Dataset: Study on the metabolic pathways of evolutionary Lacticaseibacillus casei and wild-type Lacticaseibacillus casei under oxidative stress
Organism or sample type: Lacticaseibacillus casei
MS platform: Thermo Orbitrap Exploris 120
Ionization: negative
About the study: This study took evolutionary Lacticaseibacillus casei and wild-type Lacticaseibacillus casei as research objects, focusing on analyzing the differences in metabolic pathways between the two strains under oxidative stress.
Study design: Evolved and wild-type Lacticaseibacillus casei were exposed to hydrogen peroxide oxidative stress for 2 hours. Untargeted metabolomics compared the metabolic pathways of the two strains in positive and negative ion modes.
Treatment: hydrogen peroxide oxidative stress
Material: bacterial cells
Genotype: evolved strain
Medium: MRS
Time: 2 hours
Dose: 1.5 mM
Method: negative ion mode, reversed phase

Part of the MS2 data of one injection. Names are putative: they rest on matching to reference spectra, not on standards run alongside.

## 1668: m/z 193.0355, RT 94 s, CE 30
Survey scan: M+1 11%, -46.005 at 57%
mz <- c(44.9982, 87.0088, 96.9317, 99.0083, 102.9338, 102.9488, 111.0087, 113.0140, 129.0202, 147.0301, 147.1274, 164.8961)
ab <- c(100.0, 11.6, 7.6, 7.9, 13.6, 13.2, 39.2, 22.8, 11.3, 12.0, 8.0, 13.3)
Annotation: The ion is C6H9O7-. (p = 1.00).
Peak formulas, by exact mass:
  44.9982 = CHO2-
  87.0088 = C3H3O3-
  99.0083 = C4H3O3- loss of C2H6O4
  111.0087 = C5H3O3- loss of CH6O4
  129.0202 = C5H5O4- loss of CH2O2 + H2O
  147.0301 = C5H7O5- loss of CH2O2

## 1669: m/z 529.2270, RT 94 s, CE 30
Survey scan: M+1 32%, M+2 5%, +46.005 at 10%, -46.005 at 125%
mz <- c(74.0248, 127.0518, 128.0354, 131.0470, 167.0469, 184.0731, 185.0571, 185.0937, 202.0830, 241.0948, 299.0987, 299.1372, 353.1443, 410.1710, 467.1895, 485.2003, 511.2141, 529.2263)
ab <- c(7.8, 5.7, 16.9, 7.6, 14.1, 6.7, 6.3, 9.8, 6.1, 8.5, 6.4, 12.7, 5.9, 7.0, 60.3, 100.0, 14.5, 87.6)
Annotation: The ion is C21H33N6O10-. (p = 1.00).
Peak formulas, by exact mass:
  74.0248 = C2H4NO2-
  127.0518 = C5H7N2O2-
  128.0354 = C5H6NO3-
  131.0470 = C4H7N2O3-
  167.0469 = C7H7N2O3-
  184.0731 = C7H10N3O3-
  185.0571 = C7H9N2O4-
  185.0937 = C8H13N2O3-
  202.0830 = C7H12N3O4-
  241.0948 = C9H13N4O4-
  299.0987 = C10H19O10-
  299.1372 = C14H21NO6-•
  467.1895 = C19H27N6O8- loss of C2H6O2
  485.2003 = C19H29N6O9- loss of C2H4O
  529.2263 = C21H33N6O10- precursor

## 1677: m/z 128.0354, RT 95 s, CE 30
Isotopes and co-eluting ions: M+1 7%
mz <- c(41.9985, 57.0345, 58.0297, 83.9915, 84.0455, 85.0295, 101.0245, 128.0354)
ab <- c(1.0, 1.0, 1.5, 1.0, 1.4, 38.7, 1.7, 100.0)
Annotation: The ion is C5H6NO3-. Possibly formed in the source. (p = 1.00).
Peak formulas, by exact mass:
  85.0295 = C4H5O2- loss of HNCO
  101.0245 = C4H5O3- loss of HCN
  128.0354 = C5H6NO3- precursor

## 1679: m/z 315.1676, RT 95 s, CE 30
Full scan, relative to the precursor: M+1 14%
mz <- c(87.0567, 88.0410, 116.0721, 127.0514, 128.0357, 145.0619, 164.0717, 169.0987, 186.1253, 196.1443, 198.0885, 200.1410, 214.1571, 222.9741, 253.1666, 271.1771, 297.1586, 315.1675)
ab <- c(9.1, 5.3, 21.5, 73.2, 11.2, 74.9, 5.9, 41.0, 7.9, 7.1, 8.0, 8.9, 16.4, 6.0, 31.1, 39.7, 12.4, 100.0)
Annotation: The ion is C13H23N4O5-. (p = 1.00).
Peak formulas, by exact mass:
  87.0567 = C3H7N2O-
  88.0410 = C3H6NO2-
  116.0721 = C5H10NO2-
  127.0514 = C5H7N2O2-
  128.0357 = C5H6NO3-
  145.0619 = C5H9N2O3-
  164.0717 = C9H10NO2-
  169.0987 = C8H13N2O2-
  186.1253 = C8H16N3O2-
  198.0885 = C8H12N3O3-
  200.1410 = C9H18N3O2-
  253.1666 = C12H21N4O2- loss of CH2O3
  271.1771 = C12H23N4O3- loss of CO2
  315.1675 = C13H23N4O5- precursor

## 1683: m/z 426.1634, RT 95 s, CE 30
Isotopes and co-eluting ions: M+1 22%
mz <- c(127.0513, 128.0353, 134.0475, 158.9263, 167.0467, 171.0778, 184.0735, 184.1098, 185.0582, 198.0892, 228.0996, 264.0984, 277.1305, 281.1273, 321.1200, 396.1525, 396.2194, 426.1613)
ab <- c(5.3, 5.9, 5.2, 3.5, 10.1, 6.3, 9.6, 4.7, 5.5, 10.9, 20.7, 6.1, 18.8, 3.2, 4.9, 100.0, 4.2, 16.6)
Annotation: Likely formula C17H25N5O8 ([M-H]-, ion C17H24N5O8-). Class: Polypeptides. (p = 0.99).
Ranked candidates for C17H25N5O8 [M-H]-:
  O=C(O)CNC(=O)C(CO)NC(=O)C1CCCN1C(=O)CNC(=O)C1CCC(=O)N1 (in silico), p=0.16
  O=C(O)CNC(=O)CNC(=O)C1CCCN1C(=O)C(CO)NC(=O)C1CCC(=O)N1 (in silico), p=0.03
  not listed, p=0.81
Peak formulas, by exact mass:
  127.0513 = C5H7N2O2-
  128.0353 = C5H6NO3-
  134.0475 = C5H4N5-
  167.0467 = C7H7N2O3-
  171.0778 = C7H11N2O3-
  184.0735 = C7H10N3O3-
  184.1098 = C8H14N3O2-
  198.0892 = C8H12N3O3-
  228.0996 = C9H14N3O4-
  264.0984 = C12H14N3O4-
  277.1305 = C13H17N4O3-
  321.1200 = C14H17N4O5-
  396.1525 = C16H22N5O7- loss of CH2O
  426.1613 = C17H24N5O8- precursor

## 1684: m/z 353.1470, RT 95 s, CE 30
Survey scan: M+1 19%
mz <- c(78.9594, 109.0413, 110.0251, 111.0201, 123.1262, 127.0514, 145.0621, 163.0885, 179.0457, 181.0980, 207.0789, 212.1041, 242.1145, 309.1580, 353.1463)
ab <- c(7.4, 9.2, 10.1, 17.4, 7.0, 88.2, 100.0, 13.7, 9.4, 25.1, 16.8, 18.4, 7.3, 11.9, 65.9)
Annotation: Likely formula C15H22N4O6 ([M-H]-, ion C15H21N4O6-). (p = 0.98).
Ranked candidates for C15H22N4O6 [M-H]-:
  NC(=O)CCC(NC(=O)C1CCCN1C(=O)C1CCC(=O)N1)C(=O)O (in silico), p=0.21
  not listed, p=0.79
Peak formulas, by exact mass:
  109.0413 = C5H5N2O-
  110.0251 = C5H4NO2-
  111.0201 = C4H3N2O2-
  127.0514 = C5H7N2O2-
  145.0621 = C5H9N2O3-
  163.0885 = C9H11N2O-
  179.0457 = C8H7N2O3-
  181.0980 = C9H13N2O2-
  212.1041 = C9H14N3O3-
  242.1145 = C10H16N3O4-
  353.1463 = C15H21N4O6- precursor

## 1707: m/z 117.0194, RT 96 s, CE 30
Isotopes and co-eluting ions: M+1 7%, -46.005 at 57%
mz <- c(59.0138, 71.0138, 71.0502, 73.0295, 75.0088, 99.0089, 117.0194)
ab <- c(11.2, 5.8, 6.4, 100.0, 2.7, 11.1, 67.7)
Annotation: The ion is C4H5O4-. (p = 1.00).
Peak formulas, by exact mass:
  59.0138 = C2H3O2- loss of C2H2O2
  71.0138 = C3H3O2- loss of CH2O2
  73.0295 = C3H5O2- loss of CO2
  99.0089 = C4H3O3- loss of H2O
  117.0194 = C4H5O4- precursor

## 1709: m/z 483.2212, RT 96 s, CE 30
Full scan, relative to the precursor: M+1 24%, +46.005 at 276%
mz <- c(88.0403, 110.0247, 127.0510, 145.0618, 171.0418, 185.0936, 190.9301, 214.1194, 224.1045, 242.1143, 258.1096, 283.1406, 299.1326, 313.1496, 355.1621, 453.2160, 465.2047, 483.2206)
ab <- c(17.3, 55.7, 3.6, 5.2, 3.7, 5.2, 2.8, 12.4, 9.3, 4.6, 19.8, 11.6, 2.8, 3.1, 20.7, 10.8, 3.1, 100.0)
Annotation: Likely formula C20H32N6O8 ([M-H]-, ion C20H31N6O8-). Class: Polypeptides. (p = 0.98).
Peak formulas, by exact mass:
  88.0403 = C3H6NO2-
  110.0247 = C5H4NO2-
  127.0510 = C5H7N2O2-
  145.0618 = C5H9N2O3-
  185.0936 = C8H13N2O3-
  214.1194 = C9H16N3O3-
  224.1045 = C10H14N3O3-
  242.1143 = C10H16N3O4-
  258.1096 = C10H16N3O5-
  299.1326 = C7H19N6O7-
  355.1621 = C15H23N4O6-
  483.2206 = C20H31N6O8- precursor

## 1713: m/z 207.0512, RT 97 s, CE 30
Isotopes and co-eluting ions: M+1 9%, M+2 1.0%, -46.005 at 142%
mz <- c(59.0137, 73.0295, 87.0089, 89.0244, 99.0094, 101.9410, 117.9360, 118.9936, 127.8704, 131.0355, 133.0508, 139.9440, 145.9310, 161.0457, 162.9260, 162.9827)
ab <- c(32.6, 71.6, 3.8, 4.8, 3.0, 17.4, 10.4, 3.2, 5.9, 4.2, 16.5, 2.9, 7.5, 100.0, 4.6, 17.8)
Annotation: The ion is C7H11O7-. (p = 1.00).
Peak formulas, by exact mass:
  59.0137 = C2H3O2-
  73.0295 = C3H5O2-
  89.0244 = C3H5O3-
  131.0355 = C5H7O4- loss of C2H4O3
  133.0508 = C5H9O4- loss of C2H2O3
  161.0457 = C6H9O5- loss of CH2O2

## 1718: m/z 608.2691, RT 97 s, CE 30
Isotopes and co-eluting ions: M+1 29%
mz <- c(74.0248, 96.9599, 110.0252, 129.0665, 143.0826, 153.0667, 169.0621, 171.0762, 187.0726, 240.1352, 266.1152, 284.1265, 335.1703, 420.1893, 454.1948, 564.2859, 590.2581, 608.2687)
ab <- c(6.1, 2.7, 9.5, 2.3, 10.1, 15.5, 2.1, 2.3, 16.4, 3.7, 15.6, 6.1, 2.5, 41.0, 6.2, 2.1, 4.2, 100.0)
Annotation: The ion is C26H38N7O10-. (p = 0.98).
Peak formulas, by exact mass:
  74.0248 = C2H4NO2-
  110.0252 = C5H4NO2-
  129.0665 = C5H9N2O2-
  143.0826 = C6H11N2O2-
  153.0667 = C7H9N2O2-
  169.0621 = C7H9N2O3-
  187.0726 = C7H11N2O4-
  240.1352 = C11H18N3O3-
  284.1265 = C13H14N7O-
  420.1893 = C19H26N5O6-
  454.1948 = C19H28N5O8-
  590.2581 = C26H36N7O9- loss of H2O
  608.2687 = C26H38N7O10- precursor

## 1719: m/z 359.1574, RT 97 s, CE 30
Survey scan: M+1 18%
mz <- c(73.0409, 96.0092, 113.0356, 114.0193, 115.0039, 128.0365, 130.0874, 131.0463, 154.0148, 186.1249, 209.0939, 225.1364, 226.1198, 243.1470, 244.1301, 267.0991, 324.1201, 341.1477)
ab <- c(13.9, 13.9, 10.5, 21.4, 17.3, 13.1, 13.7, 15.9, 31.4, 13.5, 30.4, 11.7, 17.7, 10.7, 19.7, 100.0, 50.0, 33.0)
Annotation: Likely formula C14H24N4O7 ([M-H]-, ion C14H23N4O7-). Class: Polypeptides. (p = 0.96).
Peak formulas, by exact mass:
  73.0409 = C2H5N2O-
  96.0092 = C4H2NO2-
  113.0356 = C4H5N2O2-
  114.0193 = C4H4NO3-
  115.0039 = C4H3O4-
  130.0874 = C6H12NO2-
  131.0463 = C4H7N2O3-
  154.0148 = C6H4NO4-
  186.1249 = C8H16N3O2-
  209.0939 = C10H13N2O3-
  225.1364 = C10H17N4O2-
  226.1198 = C10H16N3O3-
  243.1470 = C10H19N4O3-
  244.1301 = C10H18N3O4-
  267.0991 = C12H15N2O5- loss of C2H8N2O2
  324.1201 = C14H18N3O6- loss of H2O + NH3
  341.1477 = C14H21N4O6- loss of H2O

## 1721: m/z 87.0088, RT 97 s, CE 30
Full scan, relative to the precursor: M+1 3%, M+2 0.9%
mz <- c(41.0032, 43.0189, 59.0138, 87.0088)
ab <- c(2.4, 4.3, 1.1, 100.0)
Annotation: The ion is C3H3O3-. (p = 1.00).
Peak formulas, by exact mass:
  41.0032 = C2HO- loss of CH2O2
  43.0189 = C2H3O- loss of CO2
  59.0138 = C2H3O2- loss of CO
  87.0088 = C3H3O3- precursor

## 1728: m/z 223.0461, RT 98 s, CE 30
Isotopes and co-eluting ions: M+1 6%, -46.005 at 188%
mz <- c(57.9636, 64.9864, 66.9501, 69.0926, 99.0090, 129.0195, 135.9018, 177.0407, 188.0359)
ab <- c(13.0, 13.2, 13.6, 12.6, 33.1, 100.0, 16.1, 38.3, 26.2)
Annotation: The ion is C7H11O8-. (p = 1.00).
Peak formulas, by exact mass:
  99.0090 = C4H3O3-
  129.0195 = C5H5O4- loss of C2H6O4
  177.0407 = C6H9O6- loss of CH2O2

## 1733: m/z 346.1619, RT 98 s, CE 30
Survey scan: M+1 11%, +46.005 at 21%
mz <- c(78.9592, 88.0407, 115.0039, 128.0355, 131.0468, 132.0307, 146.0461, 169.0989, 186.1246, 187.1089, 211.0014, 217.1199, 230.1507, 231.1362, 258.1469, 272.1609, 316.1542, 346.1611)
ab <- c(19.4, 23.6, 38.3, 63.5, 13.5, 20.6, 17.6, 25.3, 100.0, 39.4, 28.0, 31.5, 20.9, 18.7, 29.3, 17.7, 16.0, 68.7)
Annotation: Likely formula C14H25N3O7 ([M-H]-, ion C14H24N3O7-). Class: Polypeptides. (p = 0.99).
Ranked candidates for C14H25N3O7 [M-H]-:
  Leu-Ser-Glu, CC(C)CC(N)C(=O)NC(CO)C(=O)NC(CCC(=O)O)C(=O)O, p=0.05
  Ile-Ser-Glu, CCC(C)C(N)C(=O)NC(CO)C(=O)NC(CCC(=O)O)C(=O)O, p=0.04
  Leu-Thr-Asp, CC(C)CC(N)C(=O)NC(C(=O)NC(CC(=O)O)C(=O)O)C(C)O, p=0.04
  Ile-Thr-Asp, CCC(C)C(N)C(=O)NC(C(=O)NC(CC(=O)O)C(=O)O)C(C)O, p=0.04
  not listed, p=0.83
Peak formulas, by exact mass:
  88.0407 = C3H6NO2-
  115.0039 = C4H3O4-
  128.0355 = C5H6NO3-
  131.0468 = C4H7N2O3-
  132.0307 = C4H6NO4-
  146.0461 = C5H8NO4-
  169.0989 = C8H13N2O2-
  186.1246 = C8H16N3O2-
  187.1089 = C8H15N2O3-
  217.1199 = C9H17N2O4-
  230.1507 = C10H20N3O3-
  272.1609 = C12H22N3O4- loss of C2H2O3
  346.1611 = C14H24N3O7- precursor

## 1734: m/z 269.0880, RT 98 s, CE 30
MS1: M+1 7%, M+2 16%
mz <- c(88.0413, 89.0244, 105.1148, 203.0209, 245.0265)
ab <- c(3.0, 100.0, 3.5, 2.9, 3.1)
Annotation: The ion is C9H17O9-. (p = 0.92).
Peak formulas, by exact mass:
  89.0244 = C3H5O3-

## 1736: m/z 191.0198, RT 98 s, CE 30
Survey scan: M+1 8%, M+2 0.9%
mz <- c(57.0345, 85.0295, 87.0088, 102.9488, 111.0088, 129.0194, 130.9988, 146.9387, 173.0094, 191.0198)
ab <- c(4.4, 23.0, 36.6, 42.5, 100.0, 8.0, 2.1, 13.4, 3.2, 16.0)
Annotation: Putatively Citric acid (C6H8O7, [M-H]-): O=C(O)CC(O)(CC(=O)O)C(=O)O. Belongs to Organic acids and derivatives / Carboxylic acids and derivatives.
Peak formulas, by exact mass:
  57.0345 = C3H5O-
  85.0295 = C4H5O2-
  87.0088 = C3H3O3-
  111.0088 = C5H3O3- loss of CH4O4
  129.0194 = C5H5O4- loss of CH2O3
  173.0094 = C6H5O6- loss of H2O
  191.0198 = C6H7O7- precursor

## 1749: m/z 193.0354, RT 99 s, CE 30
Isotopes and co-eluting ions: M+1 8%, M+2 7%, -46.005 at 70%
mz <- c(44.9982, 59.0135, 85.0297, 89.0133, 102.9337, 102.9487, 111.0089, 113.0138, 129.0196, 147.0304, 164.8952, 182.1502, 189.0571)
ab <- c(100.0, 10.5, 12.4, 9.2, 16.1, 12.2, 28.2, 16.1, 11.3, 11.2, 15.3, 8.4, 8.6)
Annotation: The ion is C6H9O7-. (p = 1.00).
Peak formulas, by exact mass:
  44.9982 = CHO2-
  59.0135 = C2H3O2-
  85.0297 = C4H5O2-
  111.0089 = C5H3O3- loss of CH6O4
  129.0196 = C5H5O4- loss of CH2O2 + H2O
  147.0304 = C5H7O5- loss of CH2O2

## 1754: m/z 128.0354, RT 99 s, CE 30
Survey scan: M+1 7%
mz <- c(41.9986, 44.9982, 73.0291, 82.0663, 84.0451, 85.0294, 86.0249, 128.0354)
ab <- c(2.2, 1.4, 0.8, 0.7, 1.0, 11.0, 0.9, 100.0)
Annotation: The ion is C5H6NO3-. Possibly formed in the source. (p = 1.00).
Peak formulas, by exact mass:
  41.9986 = CNO- loss of C4H6O2
  44.9982 = CHO2- loss of C4H5NO
  73.0291 = C3H5O2- loss of C2HNO
  84.0451 = C4H6NO- loss of CO2
  85.0294 = C4H5O2- loss of HNCO
  86.0249 = C3H4NO2- loss of C2H2O
  128.0354 = C5H6NO3- precursor

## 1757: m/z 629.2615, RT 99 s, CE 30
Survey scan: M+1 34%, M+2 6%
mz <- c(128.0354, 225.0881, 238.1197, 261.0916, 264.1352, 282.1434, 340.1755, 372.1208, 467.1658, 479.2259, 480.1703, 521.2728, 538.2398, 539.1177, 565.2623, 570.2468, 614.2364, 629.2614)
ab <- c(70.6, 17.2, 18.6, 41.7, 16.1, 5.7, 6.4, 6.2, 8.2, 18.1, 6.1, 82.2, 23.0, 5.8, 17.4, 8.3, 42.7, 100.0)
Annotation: Likely formula C26H42N6O10S ([M-H]-, ion C26H41N6O10S-). Class: Polypeptides. (p = 0.97).
Ranked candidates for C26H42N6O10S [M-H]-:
  CS(=O)CCC(NC(=O)C1CCCN1C(=O)C(CCC(=O)O)NC(=O)C(CCCCN)NC(=O)C1CCC(=O)N1)C(=O)O (in silico), p=0.21
  not listed, p=0.79
Peak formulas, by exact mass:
  128.0354 = C5H6NO3-
  225.0881 = C10H13N2O4-
  238.1197 = C11H16N3O3-
  264.1352 = C13H18N3O3-
  479.2259 = C21H31N6O7-
  521.2728 = C24H37N6O7-
  538.2398 = C25H36N3O10- loss of CH5N3S
  565.2623 = C25H37N6O9- loss of CH4OS
  570.2468 = C24H38N6O8S-•
  614.2364 = C25H38N6O10S-•
  629.2614 = C26H41N6O10S- precursor

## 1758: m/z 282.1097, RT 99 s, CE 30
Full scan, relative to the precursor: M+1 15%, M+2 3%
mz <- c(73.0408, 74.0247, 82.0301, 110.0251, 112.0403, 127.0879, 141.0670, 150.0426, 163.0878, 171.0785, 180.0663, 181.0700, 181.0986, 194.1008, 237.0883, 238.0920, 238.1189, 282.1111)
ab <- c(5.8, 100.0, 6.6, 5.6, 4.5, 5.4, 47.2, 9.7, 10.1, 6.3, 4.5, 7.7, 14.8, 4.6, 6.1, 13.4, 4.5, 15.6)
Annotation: Likely formula C12H17N3O5 ([M-H]-, ion C12H16N3O5-). Class: Carboxylic acids and derivatives. (p = 0.98).
Ranked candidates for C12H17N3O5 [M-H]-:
  O=C(O)CNC(=O)C1CCCN1C(=O)C1CCC(=O)N1 (in silico), p=0.22
  not listed, p=0.78
Peak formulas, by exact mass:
  73.0408 = C2H5N2O-
  74.0247 = C2H4NO2-
  82.0301 = C4H4NO-
  110.0251 = C5H4NO2-
  112.0403 = C5H6NO2-
  127.0879 = C6H11N2O-
  141.0670 = C6H9N2O2-
  163.0878 = C9H11N2O-
  171.0785 = C7H11N2O3-
  180.0663 = C9H10NO3-
  181.0986 = C9H13N2O2-
  237.0883 = C11H13N2O4- loss of CH3NO
  238.1189 = C11H16N3O3- loss of CO2
  282.1111 = C12H16N3O5- precursor

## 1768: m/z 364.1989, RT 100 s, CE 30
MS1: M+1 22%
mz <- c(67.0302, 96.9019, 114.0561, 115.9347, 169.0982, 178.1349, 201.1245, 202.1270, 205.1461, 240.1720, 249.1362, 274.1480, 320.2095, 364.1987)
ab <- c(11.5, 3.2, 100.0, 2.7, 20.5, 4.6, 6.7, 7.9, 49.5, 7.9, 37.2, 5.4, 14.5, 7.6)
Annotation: The ion is C17H26N5O4-. (p = 1.00).
Peak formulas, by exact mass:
  67.0302 = C3H3N2-
  114.0561 = C5H8NO2-
  169.0982 = C8H13N2O2-
  178.1349 = C10H16N3-
  201.1245 = C9H17N2O3-
  205.1461 = C11H17N4-
  240.1720 = C12H22N3O2-
  249.1362 = C12H17N4O2-
  320.2095 = C16H26N5O2- loss of CO2
  364.1987 = C17H26N5O4- precursor

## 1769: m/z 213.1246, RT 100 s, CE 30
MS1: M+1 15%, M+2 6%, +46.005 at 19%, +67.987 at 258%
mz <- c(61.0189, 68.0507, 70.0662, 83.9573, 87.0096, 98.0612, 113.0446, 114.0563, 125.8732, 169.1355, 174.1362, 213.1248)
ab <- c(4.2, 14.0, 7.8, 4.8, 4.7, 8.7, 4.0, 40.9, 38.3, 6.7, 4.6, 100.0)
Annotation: The ion is C10H17N2O3-. Class: Carboxylic acids and derivatives. (p = 0.99).
Peak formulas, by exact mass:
  68.0507 = C4H6N-
  70.0662 = C4H8N-
  87.0096 = C3H3O3-
  98.0612 = C5H8NO-
  114.0563 = C5H8NO2- loss of C5H9NO
  169.1355 = C9H17N2O- loss of CO2
  213.1248 = C10H17N2O3- precursor

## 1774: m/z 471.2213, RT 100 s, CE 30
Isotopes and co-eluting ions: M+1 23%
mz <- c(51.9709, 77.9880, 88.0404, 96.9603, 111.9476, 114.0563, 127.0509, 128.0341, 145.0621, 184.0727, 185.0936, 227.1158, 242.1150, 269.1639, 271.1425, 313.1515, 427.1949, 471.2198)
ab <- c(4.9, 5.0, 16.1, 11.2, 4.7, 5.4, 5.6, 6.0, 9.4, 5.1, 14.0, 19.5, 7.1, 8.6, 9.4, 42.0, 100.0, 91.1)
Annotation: Likely formula C19H32N6O8 ([M-H]-, ion C19H31N6O8-). Class: Polypeptides. (p = 0.97).
Peak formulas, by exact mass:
  88.0404 = C3H6NO2-
  114.0563 = C5H8NO2-
  127.0509 = C5H7N2O2-
  145.0621 = C5H9N2O3-
  184.0727 = C7H10N3O3-
  185.0936 = C8H13N2O3-
  227.1158 = C9H15N4O3-
  242.1150 = C10H16N3O4-
  313.1515 = C13H21N4O5-
  427.1949 = C17H27N6O7- loss of C2H4O
  471.2198 = C19H31N6O8- precursor

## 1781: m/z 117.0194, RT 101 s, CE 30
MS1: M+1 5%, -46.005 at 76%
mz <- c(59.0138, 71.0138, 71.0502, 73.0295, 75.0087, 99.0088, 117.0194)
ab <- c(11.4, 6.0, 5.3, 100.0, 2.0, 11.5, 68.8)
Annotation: The ion is C4H5O4-. Possibly formed in the source. (p = 1.00).
Peak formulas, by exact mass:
  59.0138 = C2H3O2- loss of C2H2O2
  71.0138 = C3H3O2- loss of CH2O2
  73.0295 = C3H5O2- loss of CO2
  99.0088 = C4H3O3- loss of H2O
  117.0194 = C4H5O4- precursor

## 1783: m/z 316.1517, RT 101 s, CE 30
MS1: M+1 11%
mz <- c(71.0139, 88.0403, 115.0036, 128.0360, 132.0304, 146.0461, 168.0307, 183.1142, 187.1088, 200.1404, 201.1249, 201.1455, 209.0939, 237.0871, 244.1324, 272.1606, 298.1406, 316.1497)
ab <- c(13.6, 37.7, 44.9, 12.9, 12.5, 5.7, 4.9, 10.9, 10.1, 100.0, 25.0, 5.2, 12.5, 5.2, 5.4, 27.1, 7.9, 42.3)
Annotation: The ion is C13H22N3O6-. (p = 1.00).
Peak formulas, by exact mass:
  71.0139 = C3H3O2-
  88.0403 = C3H6NO2-
  115.0036 = C4H3O4-
  128.0360 = C5H6NO3-
  132.0304 = C4H6NO4-
  146.0461 = C5H8NO4-
  168.0307 = C7H6NO4-
  183.1142 = C9H15N2O2-
  187.1088 = C8H15N2O3-
  200.1404 = C9H18N3O2-
  201.1249 = C9H17N2O3-
  209.0939 = C10H13N2O3-
  237.0871 = C11H13N2O4- loss of C2H9NO2
  298.1406 = C13H20N3O5- loss of H2O
  316.1497 = C13H22N3O6- precursor

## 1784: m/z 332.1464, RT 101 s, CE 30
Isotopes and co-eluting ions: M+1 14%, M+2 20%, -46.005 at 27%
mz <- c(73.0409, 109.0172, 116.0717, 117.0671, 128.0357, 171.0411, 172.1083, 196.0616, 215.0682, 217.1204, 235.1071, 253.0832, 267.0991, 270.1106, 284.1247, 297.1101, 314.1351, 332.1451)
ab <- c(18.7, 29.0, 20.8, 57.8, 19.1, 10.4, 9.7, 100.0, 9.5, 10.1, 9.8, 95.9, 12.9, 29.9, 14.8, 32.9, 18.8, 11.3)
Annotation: The ion is C13H22N3O7-. (p = 1.00).
Peak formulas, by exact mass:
  73.0409 = C2H5N2O-
  109.0172 = C5H3NO2-•
  116.0717 = C5H10NO2-
  117.0671 = C4H9N2O2-
  128.0357 = C5H6NO3-
  171.0411 = C6H7N2O4-
  172.1083 = C7H14N3O2-
  196.0616 = C9H10NO4-
  215.0682 = C8H11N2O5-
  217.1204 = C9H17N2O4-
  253.0832 = C11H13N2O5- loss of C2H9NO2
  267.0991 = C12H15N2O5- loss of CH7NO2
  284.1247 = C12H18N3O5- loss of CH4O2
  297.1101 = C13H17N2O6- loss of H2O + NH3
  314.1351 = C13H20N3O6- loss of H2O
  332.1451 = C13H22N3O7- precursor

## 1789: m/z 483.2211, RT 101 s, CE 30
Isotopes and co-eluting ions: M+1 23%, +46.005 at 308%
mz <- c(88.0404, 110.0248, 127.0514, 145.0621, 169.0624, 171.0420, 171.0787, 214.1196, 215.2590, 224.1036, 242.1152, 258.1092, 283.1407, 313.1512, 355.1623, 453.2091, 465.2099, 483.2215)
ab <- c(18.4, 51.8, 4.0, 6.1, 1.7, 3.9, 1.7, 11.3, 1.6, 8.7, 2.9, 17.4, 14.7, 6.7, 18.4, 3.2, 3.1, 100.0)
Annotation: Likely formula C20H32N6O8 ([M-H]-, ion C20H31N6O8-). Class: Polypeptides. (p = 0.98).
Peak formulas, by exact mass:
  88.0404 = C3H6NO2-
  110.0248 = C5H4NO2-
  127.0514 = C5H7N2O2-
  145.0621 = C5H9N2O3-
  214.1196 = C9H16N3O3-
  224.1036 = C10H14N3O3-
  242.1152 = C10H16N3O4-
  258.1092 = C10H16N3O5-
  313.1512 = C13H21N4O5-
  355.1623 = C15H23N4O6-
  453.2091 = C19H29N6O7- loss of CH2O
  465.2099 = C20H29N6O7- loss of H2O
  483.2215 = C20H31N6O8- precursor

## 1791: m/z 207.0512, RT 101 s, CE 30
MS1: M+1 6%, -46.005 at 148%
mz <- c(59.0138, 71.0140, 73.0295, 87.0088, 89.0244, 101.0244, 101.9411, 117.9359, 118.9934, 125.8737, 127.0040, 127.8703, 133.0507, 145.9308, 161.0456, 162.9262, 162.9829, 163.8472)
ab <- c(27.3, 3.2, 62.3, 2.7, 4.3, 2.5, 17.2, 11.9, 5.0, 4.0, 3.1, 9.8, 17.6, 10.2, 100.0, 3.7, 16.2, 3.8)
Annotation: The ion is C7H11O7-. (p = 1.00).
Peak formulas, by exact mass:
  59.0138 = C2H3O2-
  73.0295 = C3H5O2-
  89.0244 = C3H5O3-
  133.0507 = C5H9O4- loss of C2H2O3
  161.0456 = C6H9O5- loss of CH2O2

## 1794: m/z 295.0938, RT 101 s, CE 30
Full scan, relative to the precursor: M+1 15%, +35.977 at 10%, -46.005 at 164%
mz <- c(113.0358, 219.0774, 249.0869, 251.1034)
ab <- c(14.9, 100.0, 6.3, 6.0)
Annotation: The ion is C13H15N2O6-. (p = 1.00).
Peak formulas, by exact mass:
  113.0358 = C4H5N2O2-
  219.0774 = C11H11N2O3- loss of C2H4O3
  251.1034 = C12H15N2O4- loss of CO2
